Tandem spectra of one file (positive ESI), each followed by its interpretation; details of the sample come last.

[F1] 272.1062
60.0813;315 [C3H10N+],
107.0605;216 [C6H7N2+ loss of C5H11NO3S],
125.0168;171 [C5H5N2S+ loss of C6H13NO3],
136.0758;94 [C8H10NO+ loss of C3H8N2O2S],
153.0658;119 [C7H9N2O2+ loss of C4H9NOS],
154.9419;187,
158.9969;150,
169.0434;999 [C7H9N2OS+ loss of C4H9NO2],
228.1171;704 [C10H18N3OS+ loss of CO2],
272.1069;252 [precursor]
-> Composition C11H18N3O3S+; not identified further. Retention 0.3 min.

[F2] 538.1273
129.0665;24,
130.0499;95 [C5H8NO3+],
155.0816;106 [C7H11N2O2+],
185.0379;103,
199.0713;111 [C8H11N2O4+],
231.0436;999,
265.0305;70,
306.0573;35,
334.0526;36,
538.1227;38 [precursor]
-> Ion C18H28N5O10S2+, likely [M+H]+ of C18H27N5O10S2; structure open. Likely class: Carboxylic acids and derivatives. Retention 0.4 min.

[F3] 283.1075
213.1022;91 [C13H13N2O+ loss of C3H2O2],
225.0661;62 [C13H9N2O2+ loss of C3H6O],
226.0743;229 [C13H10N2O2+•],
229.0968;181 [C13H13N2O2+ loss of C3H2O],
241.0975;999 [C14H13N2O2+ loss of C2H2O],
255.1115;72,
256.1114;51,
283.1080;326 [precursor]
-> Tentative composition C16H15N2O3+. Another ion of the same compound would help confirm this. Retention 3.5 min.

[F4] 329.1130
84.9599;43,
182.0595;54 [C12H8NO+ loss of C5H9NO4],
196.0753;49 [C13H10NO+ loss of C4H7NO4],
199.0869;621 [C12H11N2O+ loss of C5H6O4],
227.0818;279 [C13H11N2O2+ loss of C4H6O3],
241.0972;228 [C14H13N2O2+ loss of C3H4O3],
259.1075;44 [C14H15N2O3+ loss of C3H2O2],
269.0924;54 [C15H13N2O3+ loss of C2H4O2],
287.1028;885 [C15H15N2O4+ loss of C2H2O],
329.1138;999 [precursor]
-> Tentative composition C17H17N2O5+. Retention 4.0 min.

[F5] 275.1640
81.0702;63 [C6H9+ loss of C11H14O3],
84.9599;77,
137.0599;580 [C8H9O2+ loss of C9H14O],
149.0606;65 [C9H9O2+ loss of C8H14O],
163.0755;357 [C10H11O2+ loss of C7H12O],
177.0913;999 [C11H13O2+ loss of C6H10O],
189.0903;74 [C12H13O2+ loss of C5H10O],
191.1066;79 [C12H15O2+ loss of C5H8O],
257.1545;69 [C17H21O2+ loss of H2O],
275.1639;207 [precursor]
-> Composition C17H23O3+; not identified further. Retention 4.1 min.

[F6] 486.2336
137.0600;281 [C8H9O2+],
141.0180;111 [C6H5O4+],
161.0598;88 [C10H9O2+],
163.0753;93 [C10H11O2+],
177.0910;999 [C11H13O2+],
189.0915;69 [C12H13O2+],
247.1693;105 [C16H23O2+],
257.1531;265 [C17H21O2+],
275.1638;945 [C17H23O3+],
293.1760;91 [C17H25O4+ loss of C6H11NO6]
-> Ion C23H36NO10+, likely [M+NH4]+ of C23H32O10; structure open. Retention 4.1 min.

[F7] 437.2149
223.7573;30,
293.1361;52 [C14H22NaO5+ loss of C7H12O3],
309.1305;116 [C14H22NaO6+ loss of C7H12O2],
437.2133;999 [precursor]
-> Composition C21H34NaO8+; not identified further. Retention 4.1 min.

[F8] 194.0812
58.0656;158 [C3H8N+ loss of C7H4O3],
79.0544;36,
111.9682;31,
112.9667;31,
130.9665;36,
134.0598;58 [C8H8NO+ loss of C2H4O2],
135.0441;493 [C8H7O2+ loss of C2H5NO],
148.9773;35,
162.0551;999 [C9H8NO2+ loss of CH4O],
163.0580;37
-> Composition C10H12NO3+; not identified further. Retention 4.2 min.

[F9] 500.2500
141.0183;152 [C6H5O4+],
151.0755;999 [C9H11O2+],
163.0756;66 [C10H11O2+],
175.0755;136 [C11H11O2+],
191.1067;381 [C12H15O2+],
203.1070;66 [C13H15O2+],
271.1689;159 [C18H23O2+],
289.1797;615 [C18H25O3+],
290.1828;64,
307.1898;82 [C18H27O4+ loss of C6H11NO6]
-> Ion C24H38NO10+, likely [M+NH4]+ of C24H34O10; structure open. Retention 4.3 min.

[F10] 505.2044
148.0042;39,
174.1326;21,
199.0225;34,
329.1721;999 [C18H26NaO4+ loss of C6H8O6],
330.1753;108,
390.6690;28,
505.2040;348 [precursor]
-> Ion C24H34NaO10+, likely [M+Na]+ of C24H34O10; structure open. Retention 4.3 min.

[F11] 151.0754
67.0546;73 [C5H7+ loss of C4H4O2],
81.0336;28 [C5H5O+ loss of C4H6O],
81.0700;36 [C6H9+ loss of C3H2O2],
93.0701;18 [C7H9+ loss of C2H2O2],
95.0492;33 [C6H7O+ loss of C3H4O],
95.0856;221 [C7H11+ loss of C2O2],
105.0698;59 [C8H9+ loss of CH2O2],
123.0805;328 [C8H11O+ loss of CO],
128.0191;30,
151.0755;999 [precursor]
-> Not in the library, but it fragments like 4-Methylcatechol (Cc1ccc(O)c(O)c1) offset by +26.0157 = +C2H2. Likely C9H10O2, observed as [M+H]+. Reads as C2H2 more (two carbons and a double bond). The link is tentative. Possibly an in-source product of F9. Retention 4.3 min.

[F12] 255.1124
199.1233;164 [C13H15N2+ loss of C2O2],
210.0910;52 [C14H12NO+ loss of CH3NO],
211.0879;34,
212.0930;56,
225.0652;46 [C13H9N2O2+ loss of C2H6],
227.0831;278,
227.1179;560 [C14H15N2O+ loss of CO],
237.1641;39,
240.0894;230 [C14H12N2O2+•],
255.1130;999 [precursor]
-> Ion C15H15N2O2+, likely [M+H]+ of C15H14N2O2; structure open. Retention 4.3 min.

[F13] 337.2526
85.0649;61 [C5H9O+],
171.1171;51 [C13H15+ loss of C11H18O],
183.1168;70 [C14H15+ loss of C10H18O],
209.1326;999 [C16H17+ loss of C8H16O],
210.1358;82,
227.1433;447 [C16H19O+ loss of C8H14],
293.2261;57 [C22H29+ loss of C2H4O],
319.2422;462 [C24H31+ loss of H2O],
320.2457;62,
337.2526;745 [precursor]
-> Tentative composition C24H33O+. Retention 4.3 min.

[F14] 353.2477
143.0856;256 [C11H11+],
225.1637;170 [C17H21+ loss of C7H12O2],
235.1483;576 [C18H19+ loss of C6H14O2],
245.1534;189 [C16H21O2+ loss of C8H12],
253.1586;446 [C18H21O+ loss of C6H12O],
271.1691;620 [C18H23O2+ loss of C6H10],
297.1846;255 [C20H25O2+ loss of C4H8],
317.2260;331 [C24H29+ loss of 2 H2O],
335.2371;509 [C24H31O+ loss of H2O],
353.2483;999 [precursor]
-> Composition C24H33O2+; not identified further. Retention 4.6 min.

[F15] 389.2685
95.0855;227 [C7H11+],
227.1432;204 [C16H19O+ loss of C8H18O3],
235.1478;186,
253.1587;204,
271.1686;261 [C18H23O2+ loss of C6H14O2],
317.2258;342 [C24H29+ loss of H8O4],
335.2368;787 [C24H31O+ loss of 3 H2O],
353.2479;999 [C24H33O2+ loss of 2 H2O],
371.2578;387 [C24H35O3+ loss of H2O],
389.2697;208 [precursor]
-> Composition C24H37O4+; not identified further. Likely class: Steroids and steroid derivatives. Retention 4.6 min.

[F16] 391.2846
81.0701;174 [C6H9+],
105.0702;229 [C8H9+],
107.0857;139 [C8H11+],
133.1011;196 [C10H13+],
145.1015;148 [C11H13+],
159.1171;501 [C12H15+],
337.2518;243 [C24H33O+ loss of 3 H2O],
355.2636;999 [C24H35O2+ loss of 2 H2O],
356.2664;160,
373.2753;396 [C24H37O3+ loss of H2O]
-> Ion C24H39O4+, likely [M+H]+ of C24H38O4; structure open. Likely class: Steroids and steroid derivatives. Retention 4.7 min.
Ranked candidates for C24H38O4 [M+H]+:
  CC(CCC(=O)O)C1CCC2C3CC(=O)C4CC(O)CCC4(C)C3CCC12C (0.09)
  3beta,7beta-Dihydroxychol-5-en-24-oic Acid, CC(CCC(=O)O)C1CCC2C3C(O)C=C4CC(O)CCC4(C)C3CCC12C (0.05)
  something else (0.86)

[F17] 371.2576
95.0857;63 [C7H11+],
99.0442;64 [C5H7O2+],
157.1010;134 [C12H13+],
197.1330;63 [C15H17+ loss of C9H18O3],
211.1490;71 [C16H19+ loss of C8H16O3],
225.1633;65 [C17H21+ loss of C7H14O3],
259.1698;82 [C17H23O2+ loss of C7H12O],
335.2383;84 [C24H31O+ loss of 2 H2O],
353.2483;786 [C24H33O2+ loss of H2O],
371.2585;999 [precursor]
-> Composition C24H35O3+; not identified further. Likely class: Steroids and steroid derivatives. Retention 4.8 min.

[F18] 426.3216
147.1166;42 [C11H15+],
159.1171;54 [C12H15+],
199.1484;47 [C15H19+],
213.1641;75 [C16H21+],
245.1541;52,
319.2417;36,
337.2530;72 [C24H33O+ loss of H11NO4],
355.2636;999 [C24H35O2+ loss of H9NO3],
356.2668;127,
373.2742;262 [C24H37O3+ loss of 2 H2O + NH3]
-> C24H40O5, seen as [M+NH4]+. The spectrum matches cholic acid, OC1CC2CC(O)CCC2(C)C2CC(O)C3(C)C(C(C)CCC(=O)O)CCC3C12 (MSI level 2). Retention 4.9 min.

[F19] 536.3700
86.0967;263 [C5H12N+],
93.9532;48,
104.1072;763 [C5H14NO+],
184.0737;999 [C5H15NO4P+],
395.3553;66,
462.2567;53
-> Composition C27H55NO7P+; not identified further. Retention 6.7 min.

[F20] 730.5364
60.0812;30,
86.0967;138 [C5H12N+],
95.0857;20,
125.0001;20,
184.0735;999 [C5H15NO4P+],
339.2900;122 [C21H39O3+],
367.3216;43 [C23H43O3+],
392.2932;41 [C20H43NO4P+]
-> [M+H]+ of PC 32:2, C40H76NO8P (rule-based lipid annotation). Retention 8.5 min.

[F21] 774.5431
67.0548;369,
79.0546;293,
81.0703;395,
91.0545;306 [C7H7+],
93.0700;285 [C7H9+],
95.0857;366 [C7H11+],
105.0700;219 [C8H9+],
184.0735;299 [C5H15NO4P+],
385.2743;999 [C25H37O3+],
390.2781;351
-> Level 3: C45H76NO7P | [M+H]+ | PE O-40:8 or isomer. Retention 9.2 min.

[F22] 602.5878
81.0702;31,
82.0655;53 [C5H8N+],
95.0856;33,
250.2533;85 [C17H32N+],
262.2531;999 [C18H32N+],
263.2565;80,
264.2686;185 [C18H34N+],
280.2634;113 [C18H34NO+]
-> Composition C40H76NO2+; not identified further. Likely class: Fatty Acyls. Retention 9.4 min.

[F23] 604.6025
74.8822;28,
82.0654;29,
187.1181;31,
252.2684;116 [C17H34N+],
264.2690;999 [C18H34N+],
265.2709;59,
282.2797;115 [C18H36NO+],
319.0809;38,
328.2025;31
-> Level 3: Cer 18:1;O2/22:0 | C40H79NO3 | [M+H-H2O]+. Retention 10.8 min.

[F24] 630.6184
67.0547;38,
82.0654;98 [C5H8N+],
250.2537;85 [C17H32N+],
262.2530;999 [C18H32N+],
263.2581;33,
264.2403;35,
264.2684;931 [C18H34N+],
265.2718;85,
280.2633;109 [C18H34NO+],
282.2791;92 [C18H36NO+]
-> [M+H-H2O]+ of Cer 42:2;O2, C42H81NO3 (rule-based lipid annotation). Retention 11.2 min.

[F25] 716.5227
57.0705;456 [C4H9+],
67.0547;428 [C5H7+],
69.0704;122 [C5H9+],
71.0860;384 [C5H11+],
81.0700;560 [C6H9+],
83.0858;238 [C6H11+],
95.0856;533 [C7H11+],
109.1012;353 [C8H13+],
123.1168;119 [C9H15+],
575.5029;999 [C37H67O4+ loss of C2H8NO4P]
-> Level 3: PE 34:2 | C39H74NO8P | [M+H]+. Retention 11.8 min.

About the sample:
Species: Mus musculus
Instrument: Q Exactive
Preparation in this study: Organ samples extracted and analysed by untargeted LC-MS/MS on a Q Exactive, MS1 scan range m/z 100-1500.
Sample metadata: material: blood; sex: female
Study: ABX 3D Mouse Plates 22-28
